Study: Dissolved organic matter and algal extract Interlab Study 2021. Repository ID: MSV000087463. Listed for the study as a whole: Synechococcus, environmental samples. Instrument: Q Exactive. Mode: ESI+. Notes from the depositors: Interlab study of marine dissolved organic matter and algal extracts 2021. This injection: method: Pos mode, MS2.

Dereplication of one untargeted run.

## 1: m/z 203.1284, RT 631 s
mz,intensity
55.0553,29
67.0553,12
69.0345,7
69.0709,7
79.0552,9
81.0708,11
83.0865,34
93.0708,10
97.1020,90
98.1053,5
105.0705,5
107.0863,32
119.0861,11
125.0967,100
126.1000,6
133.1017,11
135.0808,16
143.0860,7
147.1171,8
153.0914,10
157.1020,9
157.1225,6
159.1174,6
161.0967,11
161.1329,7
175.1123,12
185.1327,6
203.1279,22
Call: Ion formula C10H19O4+; adduct and structure open. Confidence 1.00.
Assigned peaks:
- 55.0553 C4H7+
- 67.0553 C5H7+
- 69.0345 C4H5O+
- 69.0709 C5H9+
- 79.0552 C6H7+
- 81.0708 C6H9+
- 83.0865 C6H11+
- 93.0708 C7H9+
- 97.1020 C7H13+
- 105.0705 C8H9+ (C2H10O4 lost)
- 107.0863 C8H11+ (C2H8O4 lost)
- 119.0861 C9H11+ (CH8O4 lost)
- 125.0967 C8H13O+ (C2H6O3 lost)
- 135.0808 C9H11O+ (CH8O3 lost)
- 153.0914 C9H13O2+ (CH6O2 lost)
- 157.1225 C9H17O2+ (CH2O2 lost)
- 203.1279 precursor

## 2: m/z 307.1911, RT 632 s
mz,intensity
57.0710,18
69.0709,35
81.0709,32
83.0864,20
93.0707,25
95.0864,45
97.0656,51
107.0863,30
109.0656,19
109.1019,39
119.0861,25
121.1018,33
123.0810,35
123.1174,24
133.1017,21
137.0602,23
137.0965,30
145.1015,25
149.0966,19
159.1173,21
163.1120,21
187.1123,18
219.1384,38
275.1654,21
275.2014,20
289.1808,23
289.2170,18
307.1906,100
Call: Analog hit: FA 18:3;O2 | [M+H-H2O]+ | delta +13.9793 | +O -H2. That gives C18H27O4+. The link is tentative.
Assigned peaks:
- 69.0709 C5H9+
- 81.0709 C6H9+
- 83.0864 C6H11+
- 93.0707 C7H9+
- 95.0864 C7H11+
- 97.0656 C6H9O+
- 107.0863 C8H11+
- 109.0656 C7H9O+
- 109.1019 C8H13+
- 119.0861 C9H11+
- 123.1174 C9H15+
- 137.0602 C8H9O2+
- 137.0965 C9H13O+
- 145.1015 C11H13+
- 149.0966 C10H13O+
- 159.1173 C12H15+
- 163.1120 C11H15O+
- 289.1808 C18H25O3+ (H2O lost)
- 307.1906 precursor

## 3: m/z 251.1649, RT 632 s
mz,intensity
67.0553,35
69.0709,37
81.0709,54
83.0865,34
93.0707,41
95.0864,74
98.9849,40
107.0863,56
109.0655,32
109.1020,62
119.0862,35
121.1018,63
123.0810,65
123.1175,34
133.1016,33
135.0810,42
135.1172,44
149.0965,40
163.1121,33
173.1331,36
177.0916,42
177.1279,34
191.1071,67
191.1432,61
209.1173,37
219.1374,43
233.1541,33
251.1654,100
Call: Ion formula C15H23O3+; adduct and structure open. Confidence 1.00.
Assigned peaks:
- 67.0553 C5H7+
- 69.0709 C5H9+
- 81.0709 C6H9+
- 83.0865 C6H11+
- 93.0707 C7H9+
- 95.0864 C7H11+
- 107.0863 C8H11+
- 109.0655 C7H9O+
- 109.1020 C8H13+
- 119.0862 C9H11+
- 123.1175 C9H15+
- 135.0810 C9H11O+
- 135.1172 C10H15+
- 149.0965 C10H13O+
- 163.1121 C11H15O+ (C4H8O2 lost)
- 173.1331 C13H17+ (C2H6O3 lost)
- 177.0916 C11H13O2+ (C4H10O lost)
- 177.1279 C12H17O+ (C3H6O2 lost)
- 191.1071 C12H15O2+ (C3H8O lost)
- 191.1432 C13H19O+ (C2H4O2 lost)
- 209.1173 C12H17O3+ (C3H6 lost)
- 219.1374 C14H19O2+ (CH4O lost)
- 233.1541 C15H21O2+ (H2O lost)
- 251.1654 precursor

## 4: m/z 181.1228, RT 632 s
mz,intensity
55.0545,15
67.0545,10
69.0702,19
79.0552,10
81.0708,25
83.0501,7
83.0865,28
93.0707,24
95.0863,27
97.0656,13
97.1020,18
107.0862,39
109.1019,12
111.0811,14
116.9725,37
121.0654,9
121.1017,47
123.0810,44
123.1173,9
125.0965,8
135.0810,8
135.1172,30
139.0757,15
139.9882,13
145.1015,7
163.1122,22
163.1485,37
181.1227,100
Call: Ion formula C11H17O2+; adduct and structure open. Confidence 1.00.
Assigned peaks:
- 55.0545 C4H7+
- 67.0545 C5H7+
- 69.0702 C5H9+
- 79.0552 C6H7+
- 81.0708 C6H9+
- 83.0501 C5H7O+ (C6H10O lost)
- 83.0865 C6H11+ (C5H6O2 lost)
- 93.0707 C7H9+ (C4H8O2 lost)
- 95.0863 C7H11+ (C4H6O2 lost)
- 97.0656 C6H9O+ (C5H8O lost)
- 97.1020 C7H13+ (C4H4O2 lost)
- 107.0862 C8H11+ (C3H6O2 lost)
- 109.1019 C8H13+ (C3H4O2 lost)
- 111.0811 C7H11O+ (C4H6O lost)
- 121.0654 C8H9O+ (C3H8O lost)
- 123.1173 C9H15+ (C2H2O2 lost)
- 125.0965 C8H13O+ (C3H4O lost)
- 135.0810 C9H11O+ (C2H6O lost)
- 135.1172 C10H15+ (CH2O2 lost)
- 139.0757 C8H11O2+ (C3H6 lost)
- 145.1015 C11H13+ (2 H2O lost)
- 163.1122 C11H15O+ (H2O lost)
- 181.1227 precursor

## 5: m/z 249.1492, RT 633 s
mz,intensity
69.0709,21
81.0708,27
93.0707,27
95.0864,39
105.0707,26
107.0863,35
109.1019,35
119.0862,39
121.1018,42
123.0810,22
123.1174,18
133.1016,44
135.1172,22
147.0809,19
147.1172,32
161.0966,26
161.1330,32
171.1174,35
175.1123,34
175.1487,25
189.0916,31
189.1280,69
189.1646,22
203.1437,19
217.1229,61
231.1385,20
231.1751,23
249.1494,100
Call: Ion formula C15H21O3+; adduct and structure open. Confidence 1.00.
Assigned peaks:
- 69.0709 C5H9+
- 81.0708 C6H9+
- 93.0707 C7H9+
- 95.0864 C7H11+
- 105.0707 C8H9+
- 107.0863 C8H11+
- 109.1019 C8H13+
- 119.0862 C9H11+
- 123.1174 C9H15+
- 135.1172 C10H15+
- 147.0809 C10H11O+
- 147.1172 C11H15+
- 161.0966 C11H13O+ (C4H8O2 lost)
- 161.1330 C12H17+ (C3H4O3 lost)
- 171.1174 C13H15+ (C2H6O3 lost)
- 175.1123 C12H15O+ (C3H6O2 lost)
- 175.1487 C13H19+ (C2H2O3 lost)
- 189.0916 C12H13O2+ (C3H8O lost)
- 189.1280 C13H17O+ (C2H4O2 lost)
- 203.1437 C14H19O+ (CH2O2 lost)
- 217.1229 C14H17O2+ (CH4O lost)
- 231.1385 C15H19O2+ (H2O lost)
- 249.1494 precursor

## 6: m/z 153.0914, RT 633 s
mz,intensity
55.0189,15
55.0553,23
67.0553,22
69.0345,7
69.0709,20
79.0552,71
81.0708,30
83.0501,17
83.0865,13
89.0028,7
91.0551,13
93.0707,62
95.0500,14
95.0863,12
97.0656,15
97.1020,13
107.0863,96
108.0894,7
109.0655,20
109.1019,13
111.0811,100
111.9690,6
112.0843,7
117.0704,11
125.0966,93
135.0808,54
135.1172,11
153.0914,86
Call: Ion formula C9H13O2+; adduct and structure open. May be an in-source fragment. Confidence 1.00.
Assigned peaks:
- 55.0189 C3H3O+ (C6H10O lost)
- 55.0553 C4H7+ (C5H6O2 lost)
- 67.0553 C5H7+ (C4H6O2 lost)
- 69.0345 C4H5O+ (C5H8O lost)
- 69.0709 C5H9+ (C4H4O2 lost)
- 79.0552 C6H7+ (C3H6O2 lost)
- 81.0708 C6H9+ (C3H4O2 lost)
- 83.0501 C5H7O+ (C4H6O lost)
- 83.0865 C6H11+ (C3H2O2 lost)
- 91.0551 C7H7+ (C2H6O2 lost)
- 93.0707 C7H9+ (C2H4O2 lost)
- 95.0500 C6H7O+ (C3H6O lost)
- 95.0863 C7H11+ (C2H2O2 lost)
- 97.0656 C6H9O+ (C3H4O lost)
- 97.1020 C7H13+ (C2O2 lost)
- 107.0863 C8H11+ (CH2O2 lost)
- 109.0655 C7H9O+ (C2H4O lost)
- 109.1019 C8H13+ (CO2 lost)
- 111.0811 C7H11O+ (C2H2O lost)
- 117.0704 C9H9+ (2 H2O lost)
- 125.0966 C8H13O+ (CO lost)
- 135.0808 C9H11O+ (H2O lost)
- 153.0914 precursor

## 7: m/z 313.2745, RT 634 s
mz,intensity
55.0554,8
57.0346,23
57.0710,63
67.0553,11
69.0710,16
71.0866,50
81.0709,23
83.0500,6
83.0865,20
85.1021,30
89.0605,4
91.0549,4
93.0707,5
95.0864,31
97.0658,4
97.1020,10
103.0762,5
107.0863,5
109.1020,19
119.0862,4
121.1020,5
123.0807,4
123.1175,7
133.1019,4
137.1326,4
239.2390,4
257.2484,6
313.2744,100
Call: Ion formula C19H37O3+; adduct and structure open. Confidence 1.00.
Assigned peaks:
- 55.0554 C4H7+
- 57.0346 C3H5O+
- 57.0710 C4H9+
- 67.0553 C5H7+
- 69.0710 C5H9+
- 71.0866 C5H11+
- 81.0709 C6H9+
- 83.0500 C5H7O+
- 83.0865 C6H11+
- 85.1021 C6H13+
- 91.0549 C7H7+
- 93.0707 C7H9+
- 95.0864 C7H11+
- 97.0658 C6H9O+
- 97.1020 C7H13+
- 103.0762 C5H11O2+
- 107.0863 C8H11+
- 109.1020 C8H13+
- 119.0862 C9H11+
- 123.1175 C9H15+
- 137.1326 C10H17+
- 239.2390 C16H31O+ (C3H6O2 lost)
- 257.2484 C16H33O2+ (C3H4O lost)
- 313.2744 precursor

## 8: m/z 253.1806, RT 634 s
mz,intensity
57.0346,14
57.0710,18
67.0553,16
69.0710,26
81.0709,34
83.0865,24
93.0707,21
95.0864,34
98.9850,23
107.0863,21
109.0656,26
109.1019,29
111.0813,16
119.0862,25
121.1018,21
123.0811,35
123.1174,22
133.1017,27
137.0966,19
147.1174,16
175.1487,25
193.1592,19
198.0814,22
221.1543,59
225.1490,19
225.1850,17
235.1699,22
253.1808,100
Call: Ion formula C15H25O3+; adduct and structure open. Confidence 1.00.
Assigned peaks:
- 57.0346 C3H5O+
- 57.0710 C4H9+
- 67.0553 C5H7+
- 69.0710 C5H9+
- 81.0709 C6H9+
- 83.0865 C6H11+
- 93.0707 C7H9+
- 95.0864 C7H11+
- 107.0863 C8H11+
- 109.0656 C7H9O+
- 109.1019 C8H13+
- 111.0813 C7H11O+
- 119.0862 C9H11+
- 123.1174 C9H15+
- 137.0966 C9H13O+
- 147.1174 C11H15+
- 175.1487 C13H19+ (C2H6O3 lost)
- 193.1592 C13H21O+ (C2H4O2 lost)
- 221.1543 C14H21O2+ (CH4O lost)
- 225.1490 C13H21O3+ (C2H4 lost)
- 225.1850 C14H25O2+ (CO lost)
- 235.1699 C15H23O2+ (H2O lost)
- 253.1808 precursor

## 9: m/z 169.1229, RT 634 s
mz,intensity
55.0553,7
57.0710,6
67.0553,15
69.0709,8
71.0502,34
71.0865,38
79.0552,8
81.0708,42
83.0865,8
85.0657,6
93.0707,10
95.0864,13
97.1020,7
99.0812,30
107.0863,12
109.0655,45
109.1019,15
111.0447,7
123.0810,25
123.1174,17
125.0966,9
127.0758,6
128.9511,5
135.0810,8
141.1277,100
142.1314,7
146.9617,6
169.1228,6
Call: Ion formula C10H17O2+; adduct and structure open. Confidence 1.00.
Assigned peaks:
- 55.0553 C4H7+
- 57.0710 C4H9+
- 67.0553 C5H7+
- 69.0709 C5H9+
- 71.0502 C4H7O+ (C6H10O lost)
- 71.0865 C5H11+ (C5H6O2 lost)
- 79.0552 C6H7+ (C4H10O2 lost)
- 81.0708 C6H9+ (C4H8O2 lost)
- 83.0865 C6H11+ (C4H6O2 lost)
- 85.0657 C5H9O+ (C5H8O lost)
- 93.0707 C7H9+ (C3H8O2 lost)
- 95.0864 C7H11+ (C3H6O2 lost)
- 97.1020 C7H13+ (C3H4O2 lost)
- 99.0812 C6H11O+ (C4H6O lost)
- 107.0863 C8H11+ (C2H6O2 lost)
- 109.0655 C7H9O+ (C3H8O lost)
- 109.1019 C8H13+ (C2H4O2 lost)
- 111.0447 C6H7O2+ (C4H10 lost)
- 123.1174 C9H15+ (CH2O2 lost)
- 125.0966 C8H13O+ (C2H4O lost)
- 127.0758 C7H11O2+ (C3H6 lost)
- 135.0810 C9H11O+ (CH6O lost)
- 141.1277 C9H17O+ (CO lost)
- 169.1228 precursor

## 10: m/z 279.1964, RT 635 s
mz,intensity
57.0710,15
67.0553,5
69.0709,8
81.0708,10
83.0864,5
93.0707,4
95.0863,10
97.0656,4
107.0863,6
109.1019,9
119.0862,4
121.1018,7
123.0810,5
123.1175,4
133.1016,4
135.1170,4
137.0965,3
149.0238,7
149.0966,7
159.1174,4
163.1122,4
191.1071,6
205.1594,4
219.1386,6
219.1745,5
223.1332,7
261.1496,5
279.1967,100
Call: Ion formula C17H27O3+; adduct and structure open. Confidence 1.00.
Assigned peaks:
- 57.0710 C4H9+
- 67.0553 C5H7+
- 69.0709 C5H9+
- 81.0708 C6H9+
- 83.0864 C6H11+
- 93.0707 C7H9+
- 95.0863 C7H11+
- 97.0656 C6H9O+
- 107.0863 C8H11+
- 109.1019 C8H13+
- 119.0862 C9H11+
- 123.1175 C9H15+
- 135.1170 C10H15+
- 137.0965 C9H13O+
- 149.0966 C10H13O+
- 159.1174 C12H15+
- 163.1122 C11H15O+
- 191.1071 C12H15O2+ (C5H12O lost)
- 205.1594 C14H21O+ (C3H6O2 lost)
- 219.1386 C14H19O2+ (C3H8O lost)
- 219.1745 C15H23O+ (C2H4O2 lost)
- 223.1332 C13H19O3+ (C4H8 lost)
- 279.1967 precursor

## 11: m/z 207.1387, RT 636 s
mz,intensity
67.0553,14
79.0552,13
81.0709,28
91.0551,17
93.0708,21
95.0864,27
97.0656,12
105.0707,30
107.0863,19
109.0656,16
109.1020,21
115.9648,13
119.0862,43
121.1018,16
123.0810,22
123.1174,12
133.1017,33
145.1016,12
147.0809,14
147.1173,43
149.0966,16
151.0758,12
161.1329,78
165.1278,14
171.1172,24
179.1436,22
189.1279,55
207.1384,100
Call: Ion formula C13H19O2+; adduct and structure open. Confidence 1.00.
Assigned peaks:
- 67.0553 C5H7+
- 79.0552 C6H7+
- 81.0709 C6H9+
- 91.0551 C7H7+
- 93.0708 C7H9+
- 95.0864 C7H11+
- 97.0656 C6H9O+
- 105.0707 C8H9+
- 107.0863 C8H11+
- 109.0656 C7H9O+ (C6H10O lost)
- 109.1020 C8H13+ (C5H6O2 lost)
- 119.0862 C9H11+ (C4H8O2 lost)
- 123.1174 C9H15+ (C4H4O2 lost)
- 145.1016 C11H13+ (C2H6O2 lost)
- 147.0809 C10H11O+ (C3H8O lost)
- 147.1173 C11H15+ (C2H4O2 lost)
- 149.0966 C10H13O+ (C3H6O lost)
- 151.0758 C9H11O2+ (C4H8 lost)
- 161.1329 C12H17+ (CH2O2 lost)
- 165.1278 C11H17O+ (C2H2O lost)
- 171.1172 C13H15+ (2 H2O lost)
- 179.1436 C12H19O+ (CO lost)
- 189.1279 C13H17O+ (H2O lost)
- 207.1384 precursor

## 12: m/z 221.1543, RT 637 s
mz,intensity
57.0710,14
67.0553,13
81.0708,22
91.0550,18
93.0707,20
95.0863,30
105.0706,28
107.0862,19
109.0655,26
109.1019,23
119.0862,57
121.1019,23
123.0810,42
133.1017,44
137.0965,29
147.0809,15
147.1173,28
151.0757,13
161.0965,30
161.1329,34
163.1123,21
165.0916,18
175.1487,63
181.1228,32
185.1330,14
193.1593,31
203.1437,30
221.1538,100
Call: Ion formula C14H21O2+; adduct and structure open. Confidence 1.00.
Assigned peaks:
- 57.0710 C4H9+
- 67.0553 C5H7+
- 81.0708 C6H9+
- 91.0550 C7H7+
- 93.0707 C7H9+
- 95.0863 C7H11+
- 105.0706 C8H9+
- 107.0862 C8H11+
- 109.0655 C7H9O+
- 109.1019 C8H13+
- 119.0862 C9H11+
- 137.0965 C9H13O+ (C5H8O lost)
- 147.0809 C10H11O+ (C4H10O lost)
- 147.1173 C11H15+ (C3H6O2 lost)
- 151.0757 C9H11O2+ (C5H10 lost)
- 161.0965 C11H13O+ (C3H8O lost)
- 161.1329 C12H17+ (C2H4O2 lost)
- 163.1123 C11H15O+ (C3H6O lost)
- 165.0916 C10H13O2+ (C4H8 lost)
- 175.1487 C13H19+ (CH2O2 lost)
- 181.1228 C11H17O2+ (C3H4 lost)
- 185.1330 C14H17+ (2 H2O lost)
- 193.1593 C13H21O+ (CO lost)
- 203.1437 C14H19O+ (H2O lost)
- 221.1538 precursor

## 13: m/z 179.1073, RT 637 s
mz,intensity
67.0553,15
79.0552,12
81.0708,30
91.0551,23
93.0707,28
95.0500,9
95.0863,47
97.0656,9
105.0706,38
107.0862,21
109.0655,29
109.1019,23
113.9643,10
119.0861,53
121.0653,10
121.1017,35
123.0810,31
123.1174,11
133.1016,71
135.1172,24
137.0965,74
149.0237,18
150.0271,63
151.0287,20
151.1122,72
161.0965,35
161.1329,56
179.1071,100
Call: Ion formula C11H15O2+; adduct and structure open. Confidence 1.00.
Assigned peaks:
- 67.0553 C5H7+
- 79.0552 C6H7+
- 81.0708 C6H9+ (C5H6O2 lost)
- 91.0551 C7H7+ (C4H8O2 lost)
- 93.0707 C7H9+ (C4H6O2 lost)
- 95.0500 C6H7O+ (C5H8O lost)
- 95.0863 C7H11+ (C4H4O2 lost)
- 97.0656 C6H9O+ (C5H6O lost)
- 105.0706 C8H9+ (C3H6O2 lost)
- 107.0862 C8H11+ (C3H4O2 lost)
- 109.0655 C7H9O+ (C4H6O lost)
- 109.1019 C8H13+ (C3H2O2 lost)
- 119.0861 C9H11+ (C2H4O2 lost)
- 121.0653 C8H9O+ (C3H6O lost)
- 123.1174 C9H15+ (C2O2 lost)
- 135.1172 C10H15+ (CO2 lost)
- 137.0965 C9H13O+ (C2H2O lost)
- 151.1122 C10H15O+ (CO lost)
- 161.0965 C11H13O+ (H2O lost)
- 179.1071 precursor

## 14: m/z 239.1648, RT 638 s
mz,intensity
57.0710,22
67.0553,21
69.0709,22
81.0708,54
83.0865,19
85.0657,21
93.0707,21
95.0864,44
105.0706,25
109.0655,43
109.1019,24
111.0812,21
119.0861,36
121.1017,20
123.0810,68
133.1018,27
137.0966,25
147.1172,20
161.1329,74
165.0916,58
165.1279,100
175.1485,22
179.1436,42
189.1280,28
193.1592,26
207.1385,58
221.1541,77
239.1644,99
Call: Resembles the [M+H]+ spectrum of Methyl jasmonate (CCC=CCC1C(=O)CCC1CC(=O)OC, m/z 225.1485); the precursor differs by +CH2. Formula C14H22O3, [M+H]+. Probably one more CH2 (methylated form or homolog); the site is not known. The formula is firmer than the structure.
Assigned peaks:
- 57.0710 C4H9+
- 67.0553 C5H7+
- 69.0709 C5H9+
- 81.0708 C6H9+
- 83.0865 C6H11+
- 85.0657 C5H9O+
- 93.0707 C7H9+
- 95.0864 C7H11+
- 105.0706 C8H9+
- 109.0655 C7H9O+
- 109.1019 C8H13+
- 111.0812 C7H11O+
- 119.0861 C9H11+
- 137.0966 C9H13O+
- 147.1172 C11H15+ (C3H8O3 lost)
- 161.1329 C12H17+ (C2H6O3 lost)
- 165.0916 C10H13O2+ (C4H10O lost)
- 165.1279 C11H17O+ (C3H6O2 lost)
- 175.1485 C13H19+ (CH2O2 + H2O lost)
- 179.1436 C12H19O+ (C2H4O2 lost)
- 189.1280 C13H17O+ (CH6O2 lost)
- 207.1385 C13H19O2+ (CH4O lost)
- 221.1541 C14H21O2+ (H2O lost)
- 239.1644 precursor

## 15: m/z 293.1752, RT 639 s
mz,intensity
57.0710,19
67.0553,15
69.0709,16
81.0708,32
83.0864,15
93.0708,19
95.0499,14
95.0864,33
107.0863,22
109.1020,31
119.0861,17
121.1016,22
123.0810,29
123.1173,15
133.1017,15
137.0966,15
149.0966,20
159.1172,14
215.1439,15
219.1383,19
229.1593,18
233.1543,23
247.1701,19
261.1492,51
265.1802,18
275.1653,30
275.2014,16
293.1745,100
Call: Ion formula C17H25O4+; adduct and structure open. Confidence 0.99.
Assigned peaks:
- 57.0710 C4H9+
- 67.0553 C5H7+
- 69.0709 C5H9+
- 81.0708 C6H9+
- 83.0864 C6H11+
- 93.0708 C7H9+
- 95.0499 C6H7O+
- 95.0864 C7H11+
- 107.0863 C8H11+
- 109.1020 C8H13+
- 119.0861 C9H11+
- 123.1173 C9H15+
- 137.0966 C9H13O+
- 149.0966 C10H13O+
- 159.1172 C12H15+
- 215.1439 C15H19O+ (C2H6O3 lost)
- 219.1383 C14H19O2+ (C3H6O2 lost)
- 229.1593 C16H21O+ (CH2O2 + H2O lost)
- 233.1543 C15H21O2+ (C2H4O2 lost)
- 247.1701 C16H23O2+ (CH2O2 lost)
- 261.1492 C16H21O3+ (CH4O lost)
- 265.1802 C16H25O3+ (CO lost)
- 275.1653 C17H23O3+ (H2O lost)
- 293.1745 precursor

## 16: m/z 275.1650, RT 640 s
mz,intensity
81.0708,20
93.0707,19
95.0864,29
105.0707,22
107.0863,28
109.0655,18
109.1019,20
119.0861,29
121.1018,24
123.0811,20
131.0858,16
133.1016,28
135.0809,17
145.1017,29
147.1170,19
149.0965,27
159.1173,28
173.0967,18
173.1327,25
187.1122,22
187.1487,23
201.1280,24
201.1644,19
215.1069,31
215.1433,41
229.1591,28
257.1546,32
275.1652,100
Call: Ion formula C17H23O3+; adduct and structure open. Confidence 0.99. Co-elutes with 15, which gives this ion as a fragment: possibly formed in the source.
Assigned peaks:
- 81.0708 C6H9+
- 93.0707 C7H9+
- 95.0864 C7H11+
- 105.0707 C8H9+
- 107.0863 C8H11+
- 109.0655 C7H9O+
- 109.1019 C8H13+
- 119.0861 C9H11+
- 131.0858 C10H11+
- 135.0809 C9H11O+
- 145.1017 C11H13+
- 147.1170 C11H15+
- 149.0965 C10H13O+
- 159.1173 C12H15+
- 173.0967 C12H13O+
- 173.1327 C13H17+
- 187.1122 C13H15O+ (C4H8O2 lost)
- 187.1487 C14H19+ (C3H4O3 lost)
- 201.1280 C14H17O+ (C3H6O2 lost)
- 201.1644 C15H21+ (C2H2O3 lost)
- 215.1069 C14H15O2+ (C3H8O lost)
- 215.1433 C15H19O+ (C2H4O2 lost)
- 229.1591 C16H21O+ (CH2O2 lost)
- 257.1546 C17H21O2+ (H2O lost)
- 275.1652 precursor

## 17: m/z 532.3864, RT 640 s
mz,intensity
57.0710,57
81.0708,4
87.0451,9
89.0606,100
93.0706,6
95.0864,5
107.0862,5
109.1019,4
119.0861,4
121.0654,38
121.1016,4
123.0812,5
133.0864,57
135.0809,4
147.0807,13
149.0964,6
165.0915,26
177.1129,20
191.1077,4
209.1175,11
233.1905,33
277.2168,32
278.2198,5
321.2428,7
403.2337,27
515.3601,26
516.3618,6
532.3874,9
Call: C28H54NO8+; most likely C28H50O8 as [M+NH4]+. No structure assigned. Confidence 0.96.
Ranked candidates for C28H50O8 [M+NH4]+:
- 58% CC(C)(C)CC(C)(C)c1ccc(OCCOCCOCCOCCOCCOCCOCCO)cc1
- 42% none of these
Assigned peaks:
- 57.0710 C4H9+
- 87.0451 C4H7O2+
- 93.0706 C7H9+
- 95.0864 C7H11+
- 107.0862 C8H11+
- 109.1019 C8H13+
- 119.0861 C9H11+
- 121.0654 C8H9O+
- 135.0809 C9H11O+
- 147.0807 C10H11O+
- 149.0964 C10H13O+
- 165.0915 C10H13O2+
- 191.1077 C12H15O2+
- 209.1175 C12H17O3+
- 233.1905 C16H25O+
- 277.2168 C18H29O2+
- 403.2337 C20H35O8+
- 515.3601 C28H51O8+ (NH3 lost)
- 532.3874 precursor

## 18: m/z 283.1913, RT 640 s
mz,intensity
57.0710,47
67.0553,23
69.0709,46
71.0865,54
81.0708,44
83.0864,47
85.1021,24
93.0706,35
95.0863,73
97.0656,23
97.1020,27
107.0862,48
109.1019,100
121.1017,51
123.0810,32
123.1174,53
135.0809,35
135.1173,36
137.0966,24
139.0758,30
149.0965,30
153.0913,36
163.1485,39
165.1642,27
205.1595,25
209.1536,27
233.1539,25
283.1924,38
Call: Ion formula C16H27O4+; adduct and structure open. Confidence 0.99.
Assigned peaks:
- 57.0710 C4H9+
- 67.0553 C5H7+
- 69.0709 C5H9+
- 71.0865 C5H11+
- 81.0708 C6H9+
- 83.0864 C6H11+
- 85.1021 C6H13+
- 93.0706 C7H9+
- 95.0863 C7H11+
- 97.0656 C6H9O+
- 97.1020 C7H13+
- 107.0862 C8H11+
- 109.1019 C8H13+
- 123.1174 C9H15+
- 135.0809 C9H11O+
- 135.1173 C10H15+
- 137.0966 C9H13O+
- 139.0758 C8H11O2+
- 149.0965 C10H13O+
- 153.0913 C9H13O2+
- 163.1485 C12H19+
- 165.1642 C12H21+
- 205.1595 C14H21O+ (C2H6O3 lost)
- 209.1536 C13H21O2+ (C3H6O2 lost)
- 233.1539 C15H21O2+ (CH6O2 lost)
- 283.1924 precursor

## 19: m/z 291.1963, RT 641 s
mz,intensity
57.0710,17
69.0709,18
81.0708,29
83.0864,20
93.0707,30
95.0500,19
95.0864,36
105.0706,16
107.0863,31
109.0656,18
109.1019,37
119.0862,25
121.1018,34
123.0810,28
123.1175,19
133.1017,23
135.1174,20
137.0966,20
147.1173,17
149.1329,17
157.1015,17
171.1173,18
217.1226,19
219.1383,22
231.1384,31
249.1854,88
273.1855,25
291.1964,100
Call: Ion formula C18H27O3+; adduct and structure open. Confidence 1.00.
Assigned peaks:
- 57.0710 C4H9+
- 69.0709 C5H9+
- 81.0708 C6H9+
- 83.0864 C6H11+
- 93.0707 C7H9+
- 95.0500 C6H7O+
- 95.0864 C7H11+
- 105.0706 C8H9+
- 107.0863 C8H11+
- 109.0656 C7H9O+
- 109.1019 C8H13+
- 119.0862 C9H11+
- 123.1175 C9H15+
- 135.1174 C10H15+
- 137.0966 C9H13O+
- 147.1173 C11H15+
- 149.1329 C11H17+
- 157.1015 C12H13+
- 171.1173 C13H15+
- 217.1226 C14H17O2+ (C4H10O lost)
- 219.1383 C14H19O2+ (C4H8O lost)
- 231.1384 C15H19O2+ (C3H8O lost)
- 249.1854 C16H25O2+ (C2H2O lost)
- 273.1855 C18H25O2+ (H2O lost)
- 291.1964 precursor

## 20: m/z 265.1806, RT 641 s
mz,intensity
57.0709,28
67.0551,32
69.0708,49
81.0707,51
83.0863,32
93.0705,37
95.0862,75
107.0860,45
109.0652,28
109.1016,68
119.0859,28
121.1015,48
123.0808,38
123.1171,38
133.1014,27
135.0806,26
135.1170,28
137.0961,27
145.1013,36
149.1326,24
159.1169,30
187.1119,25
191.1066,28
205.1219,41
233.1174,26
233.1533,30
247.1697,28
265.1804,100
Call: Level 3: related to the [M+H-H2O]+ ion of 2-Methyl-6-methylidene-9-propan-2-yl-11-oxatricyclo[6.2.1.01,5]undecan-8-ol, C=C1CC2(O)OC3(CC2C(C)C)C(C)CCC13, with +CH2O2 (+46.0055 Da). Ion formula C16H25O3+. The formula is firmer than the structure. Possibly an in-source product of 15.
Assigned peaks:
- 57.0709 C4H9+
- 67.0551 C5H7+
- 69.0708 C5H9+
- 81.0707 C6H9+
- 83.0863 C6H11+
- 93.0705 C7H9+
- 95.0862 C7H11+
- 107.0860 C8H11+
- 109.0652 C7H9O+
- 109.1016 C8H13+
- 119.0859 C9H11+
- 123.1171 C9H15+
- 135.0806 C9H11O+
- 135.1170 C10H15+
- 137.0961 C9H13O+
- 145.1013 C11H13+
- 149.1326 C11H17+
- 159.1169 C12H15+
- 191.1066 C12H15O2+ (C4H10O lost)
- 205.1219 C13H17O2+ (C3H8O lost)
- 247.1697 C16H23O2+ (H2O lost)
- 265.1804 precursor
